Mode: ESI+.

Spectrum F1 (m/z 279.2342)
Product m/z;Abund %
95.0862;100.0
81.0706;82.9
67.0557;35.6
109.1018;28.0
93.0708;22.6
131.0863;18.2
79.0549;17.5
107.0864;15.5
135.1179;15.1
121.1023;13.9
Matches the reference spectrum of FA 18:3: C18H30O2, ion [M+H]+. Belongs to fatty acid. tR 427 s.
Peak assignments: 67.0557: C5H7+; 79.0549: C6H7+; 81.0706: C6H9+; 93.0708: C7H9+; 95.0862: C7H11+; 107.0864: C8H11+; 109.1018: C8H13+; 121.1023: C9H13+; 131.0863: C10H11+; 135.1179: C10H15+

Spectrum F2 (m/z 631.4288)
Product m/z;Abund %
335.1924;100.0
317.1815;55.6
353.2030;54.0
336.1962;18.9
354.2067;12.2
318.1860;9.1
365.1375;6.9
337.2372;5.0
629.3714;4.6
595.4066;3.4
Unknown. tR 428 s.

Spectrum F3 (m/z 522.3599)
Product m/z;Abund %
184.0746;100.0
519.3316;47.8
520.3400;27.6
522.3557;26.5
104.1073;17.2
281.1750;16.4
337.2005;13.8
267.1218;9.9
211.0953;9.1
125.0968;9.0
[M+H]+ of LPC 18:1, C26H52NO7P (rule-based lipid annotation). tR 433 s.
Peak assignments: 104.1073: C5H14NO+; 125.0968: C8H13O+; 211.0953: C11H15O4+; 281.1750: C16H25O4+; 522.3557: C26H53NO7P+ (precursor)

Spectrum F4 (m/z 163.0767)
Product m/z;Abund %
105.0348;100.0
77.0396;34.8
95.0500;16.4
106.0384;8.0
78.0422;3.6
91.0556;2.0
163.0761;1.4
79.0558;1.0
The ion is C10H11O2+. tR 440 s.
Peak assignments: 77.0396: C6H5+ (loss of C4H6O2); 95.0500: C6H7O+ (loss of C4H4O); 105.0348: C7H5O+ (loss of C3H6O); 163.0761: C10H11O2+ (precursor)

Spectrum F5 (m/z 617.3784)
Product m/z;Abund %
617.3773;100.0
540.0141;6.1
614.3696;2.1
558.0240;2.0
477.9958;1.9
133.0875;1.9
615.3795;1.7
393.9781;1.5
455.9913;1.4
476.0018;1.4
Unassigned. tR 450 s.

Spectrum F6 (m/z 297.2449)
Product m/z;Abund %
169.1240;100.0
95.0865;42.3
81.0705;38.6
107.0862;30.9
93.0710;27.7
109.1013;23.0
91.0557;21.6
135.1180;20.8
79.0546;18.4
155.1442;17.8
The ion is C18H33O3+. tR 455 s.
Peak assignments: 79.0546: C6H7+; 81.0705: C6H9+; 91.0557: C7H7+; 93.0710: C7H9+; 95.0865: C7H11+; 107.0862: C8H11+; 109.1013: C8H13+; 135.1180: C10H15+; 155.1442: C10H19O+; 169.1240: C10H17O2+

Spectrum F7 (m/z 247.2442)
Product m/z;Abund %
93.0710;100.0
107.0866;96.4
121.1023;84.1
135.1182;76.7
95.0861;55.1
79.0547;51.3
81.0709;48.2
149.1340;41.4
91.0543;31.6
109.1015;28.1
The ion is C18H31+. tR 465 s.
Peak assignments: 79.0547: C6H7+; 81.0709: C6H9+; 91.0543: C7H7+; 93.0710: C7H9+; 95.0861: C7H11+; 107.0866: C8H11+; 109.1015: C8H13+; 121.1023: C9H13+; 135.1182: C10H15+; 149.1340: C11H17+ (loss of C7H14)

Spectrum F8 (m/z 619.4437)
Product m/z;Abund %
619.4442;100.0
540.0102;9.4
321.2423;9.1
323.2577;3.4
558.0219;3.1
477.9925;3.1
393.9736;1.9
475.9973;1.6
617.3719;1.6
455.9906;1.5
No confident match or formula. tR 469 s.

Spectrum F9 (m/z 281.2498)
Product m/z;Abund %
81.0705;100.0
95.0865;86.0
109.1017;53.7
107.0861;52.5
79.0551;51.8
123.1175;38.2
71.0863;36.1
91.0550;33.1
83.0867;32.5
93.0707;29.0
The ion is C18H33O2+. Likely class: Fatty Acyls. tR 477 s.
Peak assignments: 71.0863: C5H11+; 79.0551: C6H7+; 81.0705: C6H9+; 83.0867: C6H11+; 91.0550: C7H7+; 93.0707: C7H9+; 95.0865: C7H11+; 107.0861: C8H11+; 109.1017: C8H13+; 123.1175: C9H15+

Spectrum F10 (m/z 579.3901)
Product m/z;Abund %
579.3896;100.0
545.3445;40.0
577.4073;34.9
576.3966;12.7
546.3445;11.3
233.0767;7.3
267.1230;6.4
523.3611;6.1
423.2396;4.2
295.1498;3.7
Unknown. tR 549 s.

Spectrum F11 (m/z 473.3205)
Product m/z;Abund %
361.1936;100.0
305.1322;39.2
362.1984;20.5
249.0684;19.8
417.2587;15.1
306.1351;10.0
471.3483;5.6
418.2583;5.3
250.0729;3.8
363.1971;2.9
Likely formula C29H45O3P ([M+H]+, ion C29H46O3P+). Likely class: Benzene and substituted derivatives. tR 590 s.
Ranked candidates for C29H45O3P [M+H]+: CC(C)(C)c1ccc(OP(C)(=O)Oc2ccc(C(C)(C)C)cc2C(C)(C)C)c(C(C)(C)C)c1, p=25%; bis(2,4-ditert-butylphenyl) methyl phosphite, COP(Oc1ccc(C(C)(C)C)cc1C(C)(C)C)Oc1ccc(C(C)(C)C)cc1C(C)(C)C, p=14%; Cc1cc(C(C)(C)C)c(OP(O)Oc2ccc(C(C)(C)C)cc2C(C)(C)C)c(C(C)(C)C)c1, p=11%; other, p=50%
Peak assignments: 305.1322: C17H22O3P+; 361.1936: C21H30O3P+; 417.2587: C25H38O3P+ (loss of C4H8)

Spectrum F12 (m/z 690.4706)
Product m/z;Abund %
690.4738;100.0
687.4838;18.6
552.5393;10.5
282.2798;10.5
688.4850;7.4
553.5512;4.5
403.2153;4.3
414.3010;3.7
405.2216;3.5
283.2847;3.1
No annotation. tR 619 s.

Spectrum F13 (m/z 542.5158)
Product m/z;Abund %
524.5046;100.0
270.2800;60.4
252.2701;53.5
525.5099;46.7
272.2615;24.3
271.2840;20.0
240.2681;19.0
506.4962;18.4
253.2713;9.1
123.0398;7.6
Likely formula C33H67NO4 ([M+H]+, ion C33H68NO4+). Likely class: Sphingolipids. tR 655 s.
Peak assignments: 240.2681: C16H34N+; 252.2701: C17H34N+; 270.2800: C17H36NO+; 272.2615: C16H34NO2+; 506.4962: C33H64NO2+ (loss of 2 H2O); 524.5046: C33H66NO3+ (loss of H2O)

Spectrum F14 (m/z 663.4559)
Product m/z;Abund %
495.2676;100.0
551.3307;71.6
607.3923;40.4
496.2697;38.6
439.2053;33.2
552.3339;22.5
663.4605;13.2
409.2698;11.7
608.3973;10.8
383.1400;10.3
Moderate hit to Tris(2,4-di-tert-butylphenyl)phosphate, CC(C)(C)c1ccc(OP(=O)(Oc2ccc(C(C)(C)C)cc2C(C)(C)C)Oc2ccc(C(C)(C)C)cc2C(C)(C)C)c(C(C)(C)C)c1; C42H63O4P as [M+H]+. The formula is firmer than the structure. (Organic acids and derivatives / Organic phosphoric acids and derivatives). tR 716 s.
Peak assignments: 383.1400: C22H24O4P+; 439.2053: C26H32O4P+; 495.2676: C30H40O4P+; 551.3307: C34H48O4P+; 607.3923: C38H56O4P+ (loss of C4H8); 663.4605: C42H64O4P+ (precursor)

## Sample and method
Source: Homo sapiens
MS platform: maXis
Study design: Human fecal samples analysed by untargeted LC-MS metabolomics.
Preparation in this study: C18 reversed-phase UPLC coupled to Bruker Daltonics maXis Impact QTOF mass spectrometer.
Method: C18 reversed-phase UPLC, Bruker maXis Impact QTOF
Material: feces
Project: ONR - Human- QTOF
MassIVE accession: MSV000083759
